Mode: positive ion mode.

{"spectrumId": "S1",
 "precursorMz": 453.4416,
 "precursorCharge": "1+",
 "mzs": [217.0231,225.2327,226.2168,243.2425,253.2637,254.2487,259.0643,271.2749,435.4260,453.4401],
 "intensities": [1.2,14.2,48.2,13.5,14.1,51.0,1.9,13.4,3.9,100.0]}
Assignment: Ion C28H57N2O2+, likely [M+H]+ of C28H56N2O2; structure open. It comes off at 5.1 min.
Peak assignments: 225.2327 C14H29N2+ | 226.2168 C14H28NO+ | 243.2425 C14H31N2O+ | 253.2637 C16H33N2+ | 254.2487 C16H32NO+ loss of C12H25NO | 271.2749 C16H35N2O+ loss of C12H22O | 453.4401 C28H57N2O2+ (precursor)
Chance of each structure for C28H56N2O2 [M+H]+: CCCCCCCCCCCCCC(=O)NCCNC(=O)CCCCCCCCCCC (in silico) (18%) | N-[4-(dodecanoylamino)butyl]dodecanamide, CCCCCCCCCCCC(=O)NCCCCNC(=O)CCCCCCCCCCC (3%) | other (79%)

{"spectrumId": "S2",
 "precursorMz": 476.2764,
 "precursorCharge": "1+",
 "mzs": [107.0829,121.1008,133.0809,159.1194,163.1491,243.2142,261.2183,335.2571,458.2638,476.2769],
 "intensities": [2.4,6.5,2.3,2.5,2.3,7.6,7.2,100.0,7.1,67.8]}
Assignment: Level 3: LPE 18:3 | C23H42NO7P | [M+H]+. The chain is known only by its carbons and double bonds. It comes off at 1.2 min.
Peak assignments: 121.1008 C9H13+ | 335.2571 C21H35O3+ loss of C2H8NO4P | 476.2769 C23H43NO7P+ (precursor)

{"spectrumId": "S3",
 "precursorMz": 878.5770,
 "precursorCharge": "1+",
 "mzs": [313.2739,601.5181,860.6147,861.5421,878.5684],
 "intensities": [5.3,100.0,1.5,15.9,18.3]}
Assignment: Ion C45H85NO13P+, likely [M+NH4]+ of C45H81O13P; structure open. Class: Glycerophospholipids. It comes off at 5.6 min.
Peak assignments: 313.2739 C19H37O3+ | 601.5181 C39H69O4+ | 878.5684 C45H85NO13P+ (precursor)

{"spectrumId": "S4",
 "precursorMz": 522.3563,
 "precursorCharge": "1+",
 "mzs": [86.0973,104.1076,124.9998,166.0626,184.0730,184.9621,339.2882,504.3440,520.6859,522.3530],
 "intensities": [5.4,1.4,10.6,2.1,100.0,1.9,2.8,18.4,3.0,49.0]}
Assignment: Composition C26H53NO7P+; not identified further. Class: Glycerophospholipids. It comes off at 1.7 min.
Peak assignments: 86.0973 C5H12N+ | 124.9998 C2H6O4P+ | 184.0730 C5H15NO4P+ | 504.3440 C26H51NO6P+ loss of H2O | 522.3530 C26H53NO7P+ (precursor)

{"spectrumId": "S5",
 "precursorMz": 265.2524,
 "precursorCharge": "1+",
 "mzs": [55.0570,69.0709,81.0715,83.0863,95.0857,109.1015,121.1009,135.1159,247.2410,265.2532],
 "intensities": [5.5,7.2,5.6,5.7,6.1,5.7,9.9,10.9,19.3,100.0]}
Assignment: Composition C18H33O+; not identified further. Possibly formed in the source. It comes off at 2.9 min.
Peak assignments: 69.0709 C5H9+ loss of C13H24O | 83.0863 C6H11+ loss of C12H22O | 95.0857 C7H11+ loss of C11H22O | 109.1015 C8H13+ loss of C10H20O | 121.1009 C9H13+ loss of C9H20O | 247.2410 C18H31+ loss of H2O | 265.2532 C18H33O+ (precursor)

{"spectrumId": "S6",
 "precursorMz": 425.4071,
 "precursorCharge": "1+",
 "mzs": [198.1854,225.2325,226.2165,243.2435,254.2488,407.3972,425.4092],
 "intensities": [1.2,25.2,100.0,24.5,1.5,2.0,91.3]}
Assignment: Ion C26H53N2O2+, likely [M+H]+ of C26H52N2O2; structure open. Class: Fatty Acyls. It comes off at 4.2 min.
Peak assignments: 225.2325 C14H29N2+ | 226.2165 C14H28NO+ loss of C12H25NO | 243.2435 C14H31N2O+ loss of C12H22O | 425.4092 C26H53N2O2+ (precursor)
Chance of each structure for C26H52N2O2 [M+H]+: N-[2-(dodecanoylamino)ethyl]dodecanamide, CCCCCCCCCCCC(=O)NCCNC(=O)CCCCCCCCCCC (48%) | 14-(dodecanoylamino)tetradecanamide, CCCCCCCCCCCC(=O)NCCCCCCCCCCCCCC(N)=O (3%) | other (49%)

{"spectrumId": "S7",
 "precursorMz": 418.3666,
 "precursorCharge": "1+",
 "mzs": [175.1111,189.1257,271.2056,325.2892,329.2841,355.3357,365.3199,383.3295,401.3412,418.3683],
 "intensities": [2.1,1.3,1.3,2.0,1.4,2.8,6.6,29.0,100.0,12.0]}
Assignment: Composition C27H48NO2+; not identified further. Class: Steroids and steroid derivatives. It comes off at 4.3 min.
Peak assignments: 365.3199 C27H41+ loss of 2 H2O + NH3 | 383.3295 C27H43O+ loss of H2O + NH3 | 401.3412 C27H45O2+ loss of NH3 | 418.3683 C27H48NO2+ (precursor)

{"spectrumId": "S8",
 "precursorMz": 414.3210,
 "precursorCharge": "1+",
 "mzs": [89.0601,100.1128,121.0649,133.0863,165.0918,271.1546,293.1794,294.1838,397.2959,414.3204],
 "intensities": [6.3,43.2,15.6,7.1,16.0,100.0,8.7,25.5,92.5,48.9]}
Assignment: Composition C23H44NO5+; not identified further. It comes off at 1.6 min.
Peak assignments: 121.0649 C8H9O+ | 165.0918 C10H13O2+ | 271.1546 C14H23O5+ loss of C9H21N | 397.2959 C23H41O5+ loss of NH3 | 414.3204 C23H44NO5+ (precursor)

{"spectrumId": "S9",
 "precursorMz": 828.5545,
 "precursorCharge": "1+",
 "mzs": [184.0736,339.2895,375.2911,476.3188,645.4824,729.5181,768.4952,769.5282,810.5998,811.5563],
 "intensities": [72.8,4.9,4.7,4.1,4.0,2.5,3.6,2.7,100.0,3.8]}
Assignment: Level 3: PC 40:9 | C48H78NO8P | [M+H]+. Only the total of carbons and double bonds is known. It comes off at 5.6 min.
Peak assignments: 184.0736 C5H15NO4P+ | 339.2895 C21H39O3+ | 375.2911 C24H39O3+ | 476.3188 C31H42NO3+

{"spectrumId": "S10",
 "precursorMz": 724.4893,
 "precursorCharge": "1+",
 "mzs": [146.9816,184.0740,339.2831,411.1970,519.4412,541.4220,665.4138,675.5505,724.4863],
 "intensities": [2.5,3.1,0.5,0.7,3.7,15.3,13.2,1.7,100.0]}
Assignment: Ion C38H72NNaO8P+, likely [M+Na]+ of C38H72NO8P; structure open. Class: Glycerophospholipids. It comes off at 5.2 min.
Peak assignments: 146.9816 C2H5NaO4P+ | 665.4138 C35H63NaO8P+ loss of C3H9N | 724.4863 C38H72NNaO8P+ (precursor)

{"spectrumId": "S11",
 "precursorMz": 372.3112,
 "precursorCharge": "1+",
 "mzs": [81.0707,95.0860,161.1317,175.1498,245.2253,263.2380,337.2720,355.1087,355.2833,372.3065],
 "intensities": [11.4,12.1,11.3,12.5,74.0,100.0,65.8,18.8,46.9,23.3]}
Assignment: Composition C21H42NO4+; not identified further. Class: Fatty Acyls. It comes off at 2.4 min.
Peak assignments: 81.0707 C6H9+ | 95.0860 C7H11+ | 161.1317 C12H17+ | 245.2253 C18H29+ loss of C3H13NO4 | 263.2380 C18H31O+ loss of C3H11NO3 | 337.2720 C21H37O3+ loss of H2O + NH3 | 355.2833 C21H39O4+ loss of NH3

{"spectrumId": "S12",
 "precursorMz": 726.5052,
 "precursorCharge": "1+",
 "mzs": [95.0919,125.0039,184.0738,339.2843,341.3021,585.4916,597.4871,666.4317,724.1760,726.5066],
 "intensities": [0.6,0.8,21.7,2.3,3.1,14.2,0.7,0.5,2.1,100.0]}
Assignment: Composition C40H73NO8P+; not identified further. Class: Glycerophospholipids. It comes off at 5.1 min.
Peak assignments: 184.0738 C5H15NO4P+ | 585.4916 C38H65O4+ loss of C2H8NO4P | 726.5066 C40H73NO8P+ (precursor)

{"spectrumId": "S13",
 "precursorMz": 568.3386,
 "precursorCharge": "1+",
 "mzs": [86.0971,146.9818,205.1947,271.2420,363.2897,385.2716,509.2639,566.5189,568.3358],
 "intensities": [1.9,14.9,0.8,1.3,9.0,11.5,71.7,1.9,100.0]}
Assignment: [M+Na]+ of LPC 20:3, C28H52NO7P. It comes off at 1.7 min.
Peak assignments: 146.9818 C2H5NaO4P+ | 509.2639 C25H43NaO7P+ loss of C3H9N | 568.3358 C28H52NNaO7P+ (precursor)

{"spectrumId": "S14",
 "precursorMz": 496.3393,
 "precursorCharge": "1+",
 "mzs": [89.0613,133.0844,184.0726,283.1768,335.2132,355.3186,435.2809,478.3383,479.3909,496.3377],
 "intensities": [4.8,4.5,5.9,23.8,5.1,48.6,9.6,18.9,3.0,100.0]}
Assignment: Formula only (level 4): ion C24H51NO7P+; adduct uncertain. It comes off at 2.9 min.
Peak assignments: 184.0726 C5H15NO4P+ | 496.3377 C24H51NO7P+ (precursor)

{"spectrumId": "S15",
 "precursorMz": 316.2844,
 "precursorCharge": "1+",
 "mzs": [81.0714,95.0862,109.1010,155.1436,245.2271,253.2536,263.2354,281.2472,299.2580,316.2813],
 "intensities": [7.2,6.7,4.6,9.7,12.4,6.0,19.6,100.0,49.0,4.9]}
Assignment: Ion C18H38NO3+, likely [M+NH4]+ of C18H34O3; structure open. Class: Fatty Acyls. It comes off at 1.2 min.
Peak assignments: 95.0862 C7H11+ | 109.1010 C8H13+ | 155.1436 C10H19O+ loss of C8H19NO2 | 245.2271 C18H29+ loss of H9NO3 | 253.2536 C17H33O+ loss of CH5NO2 | 281.2472 C18H33O2+ loss of H2O + NH3 | 299.2580 C18H35O3+ loss of NH3
Chance of each structure for C18H34O3 [M+NH4]+: 10-Oxooctadecanoic acid, CCCCCCCCC(=O)CCCCCCCCC(=O)O (19%) | FA 18:1+1O, CCCCCCCCC1OC1CCCCCCCC(=O)O (13%) | 9-Oxooctadecanoic acid, CCCCCCCCCC(=O)CCCCCCCC(=O)O (10%) | 8-oxo-octadecanoic acid, CCCCCCCCCCC(=O)CCCCCCC(=O)O (3%) | 12-Oxooctadecanoic acid, CCCCCCC(=O)CCCCCCCCCCC(=O)O (3%) | other (52%)

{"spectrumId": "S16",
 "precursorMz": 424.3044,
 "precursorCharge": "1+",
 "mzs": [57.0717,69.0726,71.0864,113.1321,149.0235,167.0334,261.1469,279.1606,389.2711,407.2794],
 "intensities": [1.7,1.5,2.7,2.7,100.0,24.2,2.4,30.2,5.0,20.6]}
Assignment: Ion C24H42NO5+, likely [M+NH4]+ of C24H38O5; structure open. Class: Benzene and substituted derivatives. It comes off at 2.1 min.
Peak assignments: 149.0235 C8H5O3+ | 167.0334 C8H7O4+ | 279.1606 C16H23O4+ loss of C8H19NO | 389.2711 C24H37O4+ loss of H2O + NH3 | 407.2794 C24H39O5+ loss of NH3

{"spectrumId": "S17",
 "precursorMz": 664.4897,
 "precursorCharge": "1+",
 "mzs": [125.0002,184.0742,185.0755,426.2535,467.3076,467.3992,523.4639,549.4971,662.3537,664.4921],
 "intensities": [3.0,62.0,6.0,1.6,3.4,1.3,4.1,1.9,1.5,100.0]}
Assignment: Composition C35H71NO8P+; not identified further. Class: Glycerophospholipids. It comes off at 5.1 min.
Peak assignments: 125.0002 C2H6O4P+ | 184.0742 C5H15NO4P+ | 664.4921 C35H71NO8P+ (precursor)

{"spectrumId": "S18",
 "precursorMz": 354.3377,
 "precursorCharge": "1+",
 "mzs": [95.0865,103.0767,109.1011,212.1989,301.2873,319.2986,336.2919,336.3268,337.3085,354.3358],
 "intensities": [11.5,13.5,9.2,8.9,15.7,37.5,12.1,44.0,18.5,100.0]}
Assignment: Composition C22H44NO2+; not identified further. It comes off at 2.7 min.
Peak assignments: 95.0865 C7H11+ | 109.1011 C8H13+ | 319.2986 C22H39O+ loss of H2O + NH3 | 336.3268 C22H42NO+ loss of H2O | 337.3085 C22H41O2+ loss of NH3 | 354.3358 C22H44NO2+ (precursor)

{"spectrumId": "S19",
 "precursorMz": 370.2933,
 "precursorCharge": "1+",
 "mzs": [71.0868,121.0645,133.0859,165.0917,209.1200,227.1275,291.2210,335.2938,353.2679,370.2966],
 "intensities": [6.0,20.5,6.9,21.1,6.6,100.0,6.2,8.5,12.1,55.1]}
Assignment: Ion C21H40NO4+, likely [M+NH4]+ of C21H36O4; structure open. It comes off at 1.6 min.
Peak assignments: 71.0868 C5H11+ | 121.0645 C8H9O+ | 165.0917 C10H13O2+ | 227.1275 C12H19O4+ loss of C9H21N | 353.2679 C21H37O4+ loss of NH3 | 370.2966 C21H40NO4+ (precursor)
Chance of each structure for C21H36O4 [M+NH4]+: CCCCCCC(C)(C)c1ccc(OCCOCCOCCO)cc1 (43%) | 2-[2-[2-(4-nonylphenoxy)ethoxy]ethoxy]ethanol, CCCCCCCCCc1ccc(OCCOCCOCCO)cc1 (3%) | other (54%)

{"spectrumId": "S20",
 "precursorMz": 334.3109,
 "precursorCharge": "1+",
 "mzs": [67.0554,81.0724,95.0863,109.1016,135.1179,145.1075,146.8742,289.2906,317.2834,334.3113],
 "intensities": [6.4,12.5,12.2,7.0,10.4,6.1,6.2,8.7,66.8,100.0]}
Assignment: Composition C22H40NO+; not identified further. It comes off at 3.4 min.
Peak assignments: 67.0554 C5H7+ | 95.0863 C7H11+ | 109.1016 C8H13+ | 135.1179 C10H15+ loss of C12H25NO | 289.2906 C21H37+ loss of CH3NO | 317.2834 C22H37O+ loss of NH3 | 334.3113 C22H40NO+ (precursor)

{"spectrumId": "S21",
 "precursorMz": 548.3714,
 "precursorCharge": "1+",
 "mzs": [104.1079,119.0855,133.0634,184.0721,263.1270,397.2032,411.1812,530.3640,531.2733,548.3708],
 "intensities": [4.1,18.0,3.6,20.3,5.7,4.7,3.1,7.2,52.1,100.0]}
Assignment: Level 3: LPC 20:2 | C28H54NO7P | [M+H]+. It comes off at 2.2 min.
Peak assignments: 104.1079 C5H14NO+ | 119.0855 C9H11+ | 263.1270 C15H19O4+ | 530.3640 C28H53NO6P+ loss of H2O | 548.3708 C28H55NO7P+ (precursor)

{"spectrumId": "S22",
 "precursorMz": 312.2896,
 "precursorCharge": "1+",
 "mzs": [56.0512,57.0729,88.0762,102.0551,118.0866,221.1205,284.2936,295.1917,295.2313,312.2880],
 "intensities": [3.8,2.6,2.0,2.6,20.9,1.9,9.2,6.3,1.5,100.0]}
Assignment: Composition C19H38NO2+; not identified further. It comes off at 3.8 min.
Peak assignments: 88.0762 C4H10NO+ | 102.0551 C4H8NO2+ | 118.0866 C5H12NO2+ loss of C14H26 | 284.2936 C18H38NO+ loss of CO | 312.2880 C19H38NO2+ (precursor)

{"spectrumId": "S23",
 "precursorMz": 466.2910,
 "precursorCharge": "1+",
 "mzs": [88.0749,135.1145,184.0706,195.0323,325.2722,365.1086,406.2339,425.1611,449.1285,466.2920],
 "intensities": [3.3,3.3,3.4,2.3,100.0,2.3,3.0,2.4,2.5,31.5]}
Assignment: LPE 17:1, C22H44NO7P, [M+H]+; lysophosphatidylethanolamine by its class-specific fragments. Double-bond position and branching are not determined. It comes off at 1.4 min.
Peak assignments: 325.2722 C20H37O3+ loss of C2H8NO4P | 466.2920 C22H45NO7P+ (precursor)

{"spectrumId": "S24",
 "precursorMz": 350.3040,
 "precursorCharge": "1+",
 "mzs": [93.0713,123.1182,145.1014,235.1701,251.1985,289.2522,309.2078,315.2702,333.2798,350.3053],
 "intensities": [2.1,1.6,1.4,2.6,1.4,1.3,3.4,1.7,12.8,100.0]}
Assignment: Composition C22H40NO2+; not identified further. Possibly formed in the source. It comes off at 2.6 min.
Peak assignments: 123.1182 C9H15+ | 145.1014 C11H13+ | 235.1701 C15H23O2+ loss of C7H17N | 289.2522 C20H33O+ loss of C2H7NO | 315.2702 C22H35O+ loss of H2O + NH3 | 333.2798 C22H37O2+ loss of NH3 | 350.3053 C22H40NO2+ (precursor)

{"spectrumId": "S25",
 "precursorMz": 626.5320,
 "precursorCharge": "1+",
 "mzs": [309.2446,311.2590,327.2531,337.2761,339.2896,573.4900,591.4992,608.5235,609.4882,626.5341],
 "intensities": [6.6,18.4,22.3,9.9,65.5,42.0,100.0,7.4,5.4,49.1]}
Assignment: Ion C37H72NO6+, likely [M+NH4]+ of C37H68O6; structure open. Class: Glycerolipids. It comes off at 5.7 min.
Peak assignments: 309.2446 C19H33O3+ | 311.2590 C19H35O3+ | 327.2531 C19H35O4+ | 337.2761 C21H37O3+ | 339.2896 C21H39O3+ | 573.4900 C37H65O4+ loss of 2 H2O + NH3 | 591.4992 C37H67O5+ loss of H2O + NH3 | 608.5235 C37H70NO5+ loss of H2O | 626.5341 C37H72NO6+ (precursor)

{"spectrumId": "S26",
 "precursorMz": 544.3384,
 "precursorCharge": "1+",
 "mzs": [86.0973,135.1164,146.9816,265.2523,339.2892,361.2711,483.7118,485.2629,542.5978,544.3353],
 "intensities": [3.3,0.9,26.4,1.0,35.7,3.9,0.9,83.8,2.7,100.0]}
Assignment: Composition C26H52NNaO7P+; not identified further. Class: Glycerophospholipids. It comes off at 1.7 min.
Peak assignments: 146.9816 C2H5NaO4P+ | 361.2711 C21H38NaO3+ loss of C5H14NO4P | 485.2629 C23H43NaO7P+ loss of C3H9N | 544.3353 C26H52NNaO7P+ (precursor)

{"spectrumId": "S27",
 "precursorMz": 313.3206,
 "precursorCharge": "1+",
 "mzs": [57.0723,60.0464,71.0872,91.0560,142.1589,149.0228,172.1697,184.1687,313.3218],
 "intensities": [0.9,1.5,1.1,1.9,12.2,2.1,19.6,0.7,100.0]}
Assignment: Ion C19H41N2O+, likely [M+H]+ of C19H40N2O; structure open. Class: Carboxylic acids and derivatives. It comes off at 1.4 min.
Peak assignments: 142.1589 C9H20N+ loss of C10H21NO | 172.1697 C10H22NO+ loss of C9H19N | 313.3218 C19H41N2O+ (precursor)
Chance of each structure for C19H40N2O [M+H]+: CCCCCCCCNCCC(=O)NCCCCCCCC (in silico) (16%) | other (84%)

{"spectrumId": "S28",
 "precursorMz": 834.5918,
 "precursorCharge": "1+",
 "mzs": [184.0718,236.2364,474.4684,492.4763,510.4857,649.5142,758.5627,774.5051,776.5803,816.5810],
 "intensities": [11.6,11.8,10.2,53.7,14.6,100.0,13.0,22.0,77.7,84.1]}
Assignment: Ion C44H84NO13+, likely [M+H]+ of C44H83NO13; structure open. Class: Sphingolipids. It comes off at 5.3 min.
Peak assignments: 236.2364 C16H30N+ | 474.4684 C32H60NO+ | 492.4763 C32H62NO2+ | 510.4857 C32H64NO3+ | 758.5627 C38H80NO13+ loss of C6H4 | 816.5810 C44H82NO12+ loss of H2O

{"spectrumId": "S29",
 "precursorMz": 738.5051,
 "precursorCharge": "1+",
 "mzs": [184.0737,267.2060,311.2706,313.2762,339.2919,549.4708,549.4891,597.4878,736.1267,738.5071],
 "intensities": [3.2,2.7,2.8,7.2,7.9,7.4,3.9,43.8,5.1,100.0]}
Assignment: Composition C41H73NO8P+; not identified further. Class: Glycerophospholipids. It comes off at 4.7 min.
Peak assignments: 184.0737 C5H15NO4P+ | 313.2762 C19H37O3+ | 339.2919 C21H39O3+ | 549.4891 C35H65O4+ loss of C6H8NO4P | 597.4878 C39H65O4+ loss of C2H8NO4P | 738.5071 C41H73NO8P+ (precursor)

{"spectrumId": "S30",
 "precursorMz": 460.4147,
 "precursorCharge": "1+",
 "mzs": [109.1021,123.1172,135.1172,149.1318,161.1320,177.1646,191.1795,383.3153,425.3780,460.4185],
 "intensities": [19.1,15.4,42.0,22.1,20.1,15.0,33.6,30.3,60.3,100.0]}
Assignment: Ion C30H54NO2+, likely [M+NH4]+ of C30H50O2; structure open. It comes off at 4.8 min.
Peak assignments: 109.1021 C8H13+ | 123.1172 C9H15+ | 135.1172 C10H15+ | 149.1318 C11H17+ | 161.1320 C12H17+ | 177.1646 C13H21+ | 191.1795 C14H23+ | 425.3780 C30H49O+ loss of H2O + NH3 | 460.4185 C30H54NO2+ (precursor)
Chance of each structure for C30H50O2 [M+NH4]+: diepoxysqualene, CC(=CCCC=C(C)CCC=C(C)CCC1OC1(C)C)CCC=C(C)CCC1OC1(C)C (15%) | alpha-Onocerin, C=C1CCC2C(C)(C)C(O)CCC2(C)C1CCC1C(=C)CCC2C(C)(C)C(O)CCC12C (6%) | Lup-20(29)-ene-2alpha,3beta-diol, C=C(C)C1CCC2(C)CCC3(C)C(CCC4C5(C)CC(O)C(O)C(C)(C)C5CCC43C)C12 (4%) | 29-Hydroxyfriedelan-3-one, CC1C(=O)CCC2C1(C)CCC1C2(C)CCC2(C)C3CC(C)(CO)CCC3(C)CCC12C (3%) | other (72%)

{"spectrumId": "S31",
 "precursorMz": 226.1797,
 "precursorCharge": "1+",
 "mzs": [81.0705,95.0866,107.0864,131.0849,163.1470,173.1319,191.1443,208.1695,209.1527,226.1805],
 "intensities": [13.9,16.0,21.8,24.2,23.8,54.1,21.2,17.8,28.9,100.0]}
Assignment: Composition C13H24NO2+; not identified further. It comes off at 3.1 min.
Peak assignments: 81.0705 C6H9+ loss of C7H15NO2 | 95.0866 C7H11+ loss of C6H13NO2 | 107.0864 C8H11+ loss of C5H13NO2 | 131.0849 C10H11+ loss of C3H13NO2 | 173.1319 C13H17+ loss of 2 H2O + NH3 | 191.1443 C13H19O+ loss of H2O + NH3 | 208.1695 C13H22NO+ loss of H2O | 209.1527 C13H21O2+ loss of NH3 | 226.1805 C13H24NO2+ (precursor)

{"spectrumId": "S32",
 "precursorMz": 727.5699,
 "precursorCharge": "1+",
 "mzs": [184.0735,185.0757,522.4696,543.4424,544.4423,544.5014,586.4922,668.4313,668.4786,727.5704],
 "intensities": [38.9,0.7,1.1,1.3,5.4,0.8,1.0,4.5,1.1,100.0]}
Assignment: [M+H]+ of SM 36:3;O2, C41H79N2O6P (rule-based lipid annotation). Only the total of carbons and double bonds is known. It comes off at 5.8 min.
Peak assignments: 184.0735 C5H15NO4P+ | 727.5704 C41H80N2O6P+ (precursor)

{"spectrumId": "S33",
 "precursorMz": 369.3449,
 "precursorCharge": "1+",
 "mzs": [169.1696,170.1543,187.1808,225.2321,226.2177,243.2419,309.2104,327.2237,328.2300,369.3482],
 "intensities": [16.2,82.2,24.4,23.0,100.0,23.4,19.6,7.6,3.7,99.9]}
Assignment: Ion C22H45N2O2+, likely [M+H]+ of C22H44N2O2; structure open. Class: Fatty Acyls. It comes off at 2.6 min.
Peak assignments: 169.1696 C10H21N2+ | 170.1543 C10H20NO+ loss of C12H25NO | 187.1808 C10H23N2O+ loss of C12H22O | 225.2321 C14H29N2+ loss of C8H16O2 | 226.2177 C14H28NO+ loss of C8H17NO | 243.2419 C14H31N2O+ loss of C8H14O | 369.3482 C22H45N2O2+ (precursor)
Chance of each structure for C22H44N2O2 [M+H]+: CCCCCCCCCCCC(=O)NCCNC(=O)CCCCCCC (in silico) (20%) | other (80%)

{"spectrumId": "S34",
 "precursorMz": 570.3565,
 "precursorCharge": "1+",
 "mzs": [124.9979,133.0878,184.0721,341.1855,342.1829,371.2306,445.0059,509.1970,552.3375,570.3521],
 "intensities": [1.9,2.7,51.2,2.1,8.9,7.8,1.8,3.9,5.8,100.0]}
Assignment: Level 3: LPC 22:5 | C30H52NO7P | [M+H]+. The chain is known only by its carbons and double bonds. It comes off at 1.5 min.
Peak assignments: 184.0721 C9H12O4+• | 342.1829 C17H29NO4P+ | 570.3521 C30H53NO7P+ (precursor)

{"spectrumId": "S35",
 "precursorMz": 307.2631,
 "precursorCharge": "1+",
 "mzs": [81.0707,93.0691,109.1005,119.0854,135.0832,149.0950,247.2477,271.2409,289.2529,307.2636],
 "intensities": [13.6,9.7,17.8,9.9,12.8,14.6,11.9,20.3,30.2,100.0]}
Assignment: Composition C20H35O2+; not identified further. It comes off at 2.9 min.
Peak assignments: 81.0707 C6H9+ | 93.0691 C7H9+ | 109.1005 C8H13+ loss of C12H22O2 | 119.0854 C9H11+ loss of C11H24O2 | 271.2409 C20H31+ loss of 2 H2O | 289.2529 C20H33O+ loss of H2O | 307.2636 C20H35O2+ (precursor)

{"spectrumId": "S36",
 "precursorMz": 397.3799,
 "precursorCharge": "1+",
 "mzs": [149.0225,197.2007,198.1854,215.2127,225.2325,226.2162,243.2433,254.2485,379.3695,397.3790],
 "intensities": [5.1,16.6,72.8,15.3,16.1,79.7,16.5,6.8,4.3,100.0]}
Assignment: Ion C24H49N2O2+, likely [M+H]+ of C24H48N2O2; structure open. Class: Fatty Acyls. It comes off at 3.4 min.
Peak assignments: 197.2007 C12H25N2+ | 198.1854 C12H24NO+ loss of C12H25NO | 215.2127 C12H27N2O+ loss of C12H22O | 225.2325 C14H29N2+ loss of C10H20O2 | 226.2162 C14H28NO+ loss of C10H21NO | 243.2433 C14H31N2O+ loss of C10H18O | 254.2485 C16H32NO+ loss of C8H17NO | 379.3695 C24H47N2O+ loss of H2O | 397.3790 C24H49N2O2+ (precursor)
Chance of each structure for C24H48N2O2 [M+H]+: CCCCCCCCCCCC(=O)NCCNC(=O)CCCCCCCCC (in silico) (21%) | other (79%)

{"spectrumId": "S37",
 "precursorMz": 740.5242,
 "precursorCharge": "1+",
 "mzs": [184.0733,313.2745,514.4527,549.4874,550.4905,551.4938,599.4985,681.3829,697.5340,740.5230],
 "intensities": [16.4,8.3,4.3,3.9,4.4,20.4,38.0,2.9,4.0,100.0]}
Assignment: Composition C41H75NO8P+; not identified further. Class: Glycerophospholipids. It comes off at 5.3 min.
Peak assignments: 184.0733 C5H15NO4P+ | 313.2745 C19H37O3+ | 549.4874 C35H65O4+ loss of C6H10NO4P | 740.5230 C41H75NO8P+ (precursor)

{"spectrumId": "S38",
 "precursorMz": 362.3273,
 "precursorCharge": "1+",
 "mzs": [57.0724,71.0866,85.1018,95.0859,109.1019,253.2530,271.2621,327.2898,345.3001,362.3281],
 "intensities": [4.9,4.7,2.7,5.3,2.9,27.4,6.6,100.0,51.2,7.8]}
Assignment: Composition C20H44NO4+; not identified further. Class: Glycerolipids. It comes off at 3.3 min.
Peak assignments: 71.0866 C5H11+ | 95.0859 C7H11+ | 253.2530 C17H33O+ loss of C3H11NO3 | 271.2621 C17H35O2+ loss of C3H9NO2 | 327.2898 C20H39O3+ loss of H2O + NH3 | 345.3001 C20H41O4+ loss of NH3 | 362.3281 C20H44NO4+ (precursor)

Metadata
Organism: Homo sapiens
Sample: method: positive mode QTOF; material: cultured liver cells; strain: Huh-7
Dataset: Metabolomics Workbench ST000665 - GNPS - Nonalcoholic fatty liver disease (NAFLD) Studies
